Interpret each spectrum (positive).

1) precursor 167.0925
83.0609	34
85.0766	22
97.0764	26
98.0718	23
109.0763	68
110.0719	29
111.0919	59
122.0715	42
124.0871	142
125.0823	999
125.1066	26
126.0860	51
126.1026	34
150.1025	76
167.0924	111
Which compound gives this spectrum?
Ion C7H11N4O+, likely [M+H]+ of C7H10N4O; structure open. Elutes at 6.3 min.
Annotated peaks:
  109.0763: C6H9N2+ (loss of CH2N2O)
  111.0919: C6H11N2+ (loss of CN2O)
  122.0715: C6H8N3+ (loss of CH3NO)
  124.0871: C6H10N3+ (loss of HNCO)
  125.0823: C5H9N4+ (loss of C2H2O)
  167.0924: precursor
Candidates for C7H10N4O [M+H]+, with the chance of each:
  CC(=O)Nc1nc(C)nc(C)n1 (in silico) 0.06
  CC(=O)Nc1nnc(C)c(C)n1 (in silico) 0.05
  N-[6-(methylamino)pyrimidin-4-yl]acetamide, CNc1cc(NC(C)=O)ncn1 0.04
  other 0.85

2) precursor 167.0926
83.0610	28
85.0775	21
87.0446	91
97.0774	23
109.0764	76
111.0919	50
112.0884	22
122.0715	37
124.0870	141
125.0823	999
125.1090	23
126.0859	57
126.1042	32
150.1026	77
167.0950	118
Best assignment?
Ion C7H11N4O+, likely [M+H]+ of C7H10N4O; structure open. Elutes at 6.9 min.
Annotated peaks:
  109.0764: C6H9N2+ (loss of CH2N2O)
  111.0919: C6H11N2+ (loss of CN2O)
  124.0870: C6H10N3+ (loss of HNCO)
  125.0823: C5H9N4+ (loss of C2H2O)
  167.0950: precursor
Candidates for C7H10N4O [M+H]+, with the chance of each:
  CC(=O)Nc1nc(C)nc(C)n1 (in silico) 0.06
  CC(=O)Nc1nnc(C)c(C)n1 (in silico) 0.05
  N-[6-(methylamino)pyrimidin-4-yl]acetamide, CNc1cc(NC(C)=O)ncn1 0.04
  other 0.85

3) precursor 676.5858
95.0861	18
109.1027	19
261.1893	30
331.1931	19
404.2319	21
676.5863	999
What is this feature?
No annotation. Elutes at 7.3 min.

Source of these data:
Organism: Zea mays
Acquired on: Q-Exactive
This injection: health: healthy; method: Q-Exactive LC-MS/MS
Data set: 3D-Maize I
